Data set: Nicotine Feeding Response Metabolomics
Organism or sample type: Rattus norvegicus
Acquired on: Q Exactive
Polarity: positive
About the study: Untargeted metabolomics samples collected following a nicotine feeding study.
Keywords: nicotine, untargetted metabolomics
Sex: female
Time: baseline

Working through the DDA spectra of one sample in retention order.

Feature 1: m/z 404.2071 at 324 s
69.0339 11 C4H5O+, 83.0493 3, 85.0286 2, 93.0700 5 C7H9+, 105.0701 100 C8H9+, 106.0734 9, 111.0443 4, 119.0494 2, 121.0651 44 C8H9O+, 122.0684 4,
129.0549 6 C6H9O3+, 147.0655 7 C6H11O4+, 267.1229 3
-> Ion C22H30NO6+, likely [M+NH4]+ of C22H26O6; structure open.
Ranked candidates for C22H26O6 [M+NH4]+: Cc1ccc(C2OC3COC(c4ccc(C)cc4)OC3C(C(O)CO)O2)cc1 0.47; Cc1ccc(C2OCC(C(O)C(O)C3COC(c4ccc(C)cc4)O3)O2)cc1 0.09; Cc1ccccc1C1OC2COC(c3ccccc3C)OC2C(C(O)CO)O1 0.04; Cc1ccc(C2OCC(C3OC(c4ccc(C)cc4)OC3C(O)CO)O2)cc1 0.03; none of these 0.37

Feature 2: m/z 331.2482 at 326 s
57.0705 18 C4H9+, 67.0547 21 C5H7+, 69.0704 26 C5H9+, 71.0859 15 C5H11+, 79.0545 15 C6H7+, 81.0702 33 C6H9+, 83.0859 16 C6H11+, 85.1013 64 C6H13+, 93.0701 29 C7H9+, 95.0856 72 C7H11+,
97.1013 15 C7H13+, 99.0808 18 C6H11O+, 105.0702 14, 107.0858 21 C8H11+, 109.1016 21 C8H13+, 113.0963 73 C7H13O+, 121.1013 43 C9H13+, 128.9542 15, 133.1018 20 C10H13+ loss of C8H22O5, 139.1121 42 C9H15O+ loss of C9H20O4,
147.1174 25 C11H15+ loss of C7H20O5, 149.0969 19 C10H13O+ loss of C8H22O4, 155.1070 19, 157.1226 14, 161.1329 14 C12H17+ loss of C6H18O5, 165.1277 36 C11H17O+ loss of C7H18O4, 167.1073 15 C10H15O2+ loss of C8H20O3, 183.1387 20 C11H19O2+ loss of C7H16O3, 185.1175 45, 203.1286 15 C10H19O4+ loss of C8H16O,
211.1335 20, 277.2166 66 C18H29O2+ loss of 3 H2O, 278.2204 15, 295.2268 100 C18H31O3+ loss of 2 H2O, 296.2301 28, 315.2335 21
-> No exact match. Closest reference: FA 18:1;O2 ([M+H]+ 315.2530), shifted by +15.9949 (+O). Likely C18H34O5, observed as [M+H]+. The link is tentative.

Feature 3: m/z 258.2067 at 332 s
54.0289 3, 57.0704 4, 69.0702 6 C5H9+ loss of C9H19NO3, 80.8705 4, 81.0701 13 C6H9+ loss of C8H19NO3, 83.0855 7 C6H11+ loss of C8H17NO3, 85.0649 5 C5H9O+ loss of C9H19NO2, 86.0967 5 C5H12N+ loss of C9H16O3, 91.8914 7, 93.0701 4 C7H9+ loss of C7H19NO3,
95.0856 8 C7H11+ loss of C7H17NO3, 97.0651 7 C6H9O+ loss of C8H19NO2, 97.1015 8 C7H13+ loss of C7H15NO3, 107.0857 12 C8H11+ loss of C6H17NO3, 109.0650 5 C7H9O+ loss of C7H19NO2, 109.1012 7 C8H13+ loss of C6H15NO3, 111.0808 4 C7H11O+ loss of C7H17NO2, 121.1016 9 C9H13+ loss of C5H15NO3, 123.0807 7 C8H11O+ loss of C6H17NO2, 131.0860 5 C10H11+ loss of C4H17NO3,
135.1170 5 C10H15+ loss of C4H13NO3, 163.1484 29 C12H19+ loss of C2H9NO3, 173.1327 5 C13H17+ loss of CH11NO3, 180.1750 23 C12H22N+ loss of C2H6O3, 181.1585 9 C12H21O+ loss of C2H7NO2, 195.1385 4, 198.1861 4 C12H24NO+ loss of C2H4O2, 208.1700 9 C13H22NO+ loss of CH6O2, 225.9833 4, 226.1803 100 C13H24NO2+ loss of CH4O,
227.1838 17, 241.1452 4, 247.2996 5
-> Ion C14H28NO3+, likely [M+H]+ of C14H27NO3; structure open.

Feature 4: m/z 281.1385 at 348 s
55.0548 31 C4H7+, 57.0704 61 C4H9+, 58.0417 20, 60.0449 90, 61.0030 15, 69.0339 38 C4H5O+, 69.0702 97 C5H9+, 69.0894 15, 71.0859 36 C5H11+, 82.9451 30,
83.0857 83 C6H11+ loss of C9H10O5, 90.9766 47, 90.9947 18, 97.1014 56 C7H13+ loss of C8H8O5, 104.0361 17, 109.1015 26 C8H13+ loss of C7H8O5, 111.1170 41 C8H15+ loss of C7H6O5, 123.0807 52 C8H11O+ loss of C7H10O4, 135.0808 100 C9H11O+ loss of C6H10O4, 142.1227 20,
146.0606 25, 149.8791 18, 188.1075 31, 225.1026 76, 235.1328 52 C14H19O3+ loss of CH2O2, 238.1101 38, 239.1183 78, 240.2689 78, 271.7069 20, 281.1361 19 C15H21O5+ precursor
-> Composition C15H21O5+; not identified further.

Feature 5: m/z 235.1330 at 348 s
56.0500 6, 57.0704 100 C4H9+ loss of C10H10O3, 58.0738 5, 59.9548 2, 88.0393 3, 90.9766 7, 102.0550 32, 103.0584 3, 108.0891 3, 121.0888 3,
123.0441 3, 124.9088 3, 126.9723 4, 132.0660 6, 151.0755 8 C9H11O2+ loss of C5H8O, 154.9669 3, 160.0608 11, 161.0596 7 C10H9O2+ loss of C4H10O, 162.0679 4, 170.9579 4,
172.9780 18, 175.0758 5 C11H11O2+ loss of C3H8O, 175.1123 4, 177.0548 5 C10H9O3+ loss of C4H10, 179.0706 67 C10H11O3+ loss of C4H8, 179.1070 4, 180.0739 9, 189.0873 6, 189.1274 4 C13H17O+ loss of CH2O2, 190.1595 11,
190.9884 4, 195.9938 4, 217.0824 7, 217.1225 12 C14H17O2+ loss of H2O, 218.0188 3, 235.1330 98 C14H19O3+ precursor
-> Ion C14H19O3+, likely [M+H]+ of C14H18O3; structure open.
Ranked candidates for C14H18O3 [M+H]+: 7-tert-butyl-5,8-dihydroxy-3,4-dihydro-2H-naphthalen-1-one, CC(C)(C)c1cc(O)c2c(c1O)C(=O)CCC2 0.09; 1-(3-acetyl-5-tert-butyl-2-hydroxyphenyl)ethanone, CC(=O)c1cc(C(C)(C)C)cc(C(C)=O)c1O 0.04; CC(C)(C)c1cc(C(=O)O)c(O)c2c1CCC2 0.04; none of these 0.83

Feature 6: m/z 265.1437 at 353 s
65.0017 2, 69.0339 5 C4H5O+ loss of C11H16O3, 71.0594 3, 86.9632 3, 121.0286 10 C7H5O2+ loss of C8H16O2, 122.0319 3, 123.0806 3, 128.9538 16, 149.0600 100 C9H9O2+ loss of C6H12O2, 150.0632 11,
168.8396 3, 179.9439 3, 205.1227 96 C13H17O2+ loss of C2H4O2, 206.1259 15, 231.0875 3, 232.8236 3, 233.1174 100 C14H17O3+ loss of CH4O, 234.1209 21, 245.7765 3, 251.8589 3,
265.1425 4 C15H21O4+ precursor
-> Ion C15H21O4+, likely [M+H]+ of C15H20O4; structure open. Likely class: Organooxygen compounds.
Ranked candidates for C15H20O4 [M+H]+: methyl 6-(4-ethoxyphenyl)-6-oxohexanoate, CCOc1ccc(C(=O)CCCCC(=O)OC)cc1 0.44; none of these 0.56

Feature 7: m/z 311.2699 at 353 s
56.0857 7, 57.0704 17 C4H9+, 60.0449 7 C2H6NO+, 67.0546 13 C5H7+, 69.0703 30 C5H9+, 70.9911 7, 73.0400 11 C2H5N2O+, 81.0701 36 C6H9+, 83.0857 21 C6H11+, 85.0648 11 C5H9O+,
90.9767 27, 95.0493 7 C6H7O+, 95.0855 52 C7H11+, 96.9217 7, 97.0649 7 C6H9O+, 97.1012 21 C7H13+, 107.9670 11, 109.1014 52 C8H13+, 121.1012 12 C9H13+ loss of C9H22N2O2, 123.0419 10,
123.0806 11 C8H11O+ loss of C10H24N2O, 123.1173 36 C9H15+ loss of C9H20N2O2, 125.0966 8 C8H13O+ loss of C10H22N2O, 137.1328 24 C10H17+ loss of C8H18N2O2, 149.1329 11 C11H17+ loss of C7H18N2O2, 151.1485 7 C11H19+ loss of C7H16N2O2, 174.9003 7, 181.0836 10, 186.1474 7, 197.1655 28 C11H21N2O+ loss of C7H14O,
198.9506 8, 221.2269 70 C16H29+ loss of C2H6N2O2, 222.2302 15, 248.9005 14, 281.2589 51 C17H33N2O+ loss of CH2O, 311.2695 100 C18H35N2O2+ precursor
-> Composition C18H35N2O2+; not identified further.

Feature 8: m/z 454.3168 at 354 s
56.9244 5, 65.9581 6, 89.0597 7, 90.9767 16, 159.1166 6 C12H15+, 169.0452 6, 181.1011 6 C14H13+, 213.1646 7 C16H21+, 318.7550 6, 349.3058 7,
355.2634 100 C24H35O2+ loss of CH9NO4, 356.2669 20, 401.2692 30 C25H37O4+ loss of 2 H2O + NH3, 402.2729 9
-> Ion C25H44NO6+, likely [M+NH4]+ of C25H40O6; structure open. Likely class: Steroids and steroid derivatives.
Ranked candidates for C25H40O6 [M+NH4]+: CC(CCC(=O)O)C1CCC2C3C(O)CC4CC(OC=O)CCC4(C)C3CC(O)C12C (in silico) 0.12; CC(CC(C(=O)O)C(=O)O)C1CCC2C3CCC4CC(O)CCC4(C)C3CC(O)C12C 0.03; CC(CCC(=O)O)C1CCC2C3C(OC=O)CC4CC(O)CCC4(C)C3CC(O)C12C (in silico) 0.03; none of these 0.82

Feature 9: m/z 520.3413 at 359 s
60.0813 7 C3H10N+, 71.0179 2, 86.0965 19 C5H12N+, 104.1071 100 C5H14NO+, 105.1107 3, 125.0003 6 C2H6O4P+, 184.0737 89 C5H15NO4P+, 185.0772 5, 316.7074 2, 478.3868 2,
479.3527 2, 503.3342 2, 520.3415 4 C26H51NO7P+ precursor
-> [M+H]+ of LPC 18:2, C26H50NO7P (rule-based lipid annotation). The chain is known only by its carbons and double bonds.

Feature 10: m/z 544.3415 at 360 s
60.0813 7 C3H10N+, 86.0965 19 C5H12N+, 91.8921 2, 104.1071 92 C5H14NO+, 105.1105 4, 125.0002 6 C2H6O4P+, 184.0737 100 C5H15NO4P+, 185.0769 4, 544.3419 4 C28H51NO7P+ precursor
-> lysophosphatidylcholine; LPC 20:4; C28H50NO7P; [M+H]+. Double-bond position and branching are not determined.

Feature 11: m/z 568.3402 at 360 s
60.0182 5, 64.9778 5, 80.9483 5, 86.0966 22 C5H12N+, 92.9163 5, 101.1000 4, 104.1071 92 C5H14NO+, 122.9451 7, 153.0965 5, 184.0737 100 C5H15NO4P+,
403.0569 6, 420.1213 5, 529.7465 6
-> Lipid: LPC 22:6 (C30H50NO7P, [M+H]+). The chain is known only by its carbons and double bonds.

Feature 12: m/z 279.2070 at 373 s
57.0704 3, 73.0399 4 C2H5N2O+, 80.9481 2, 90.9767 3, 163.1119 10 C11H15O+ loss of C5H12N2O, 219.1745 100 C15H23O+ loss of CH4N2O, 220.1778 18, 279.2067 3 C16H27N2O2+ precursor
-> Ion C16H27N2O2+, likely [M+H]+ of C16H26N2O2; structure open. Likely class: Benzene and substituted derivatives.
Ranked candidates for C16H26N2O2 [M+H]+: (3,5-ditert-butyl-4-hydroxyphenyl)methylurea, CC(C)(C)c1cc(CNC(N)=O)cc(C(C)(C)C)c1O 0.30; CN(Cc1cc(C(C)(C)C)c(O)c(C(C)(C)C)c1)N=O (in silico) 0.09; none of these 0.61
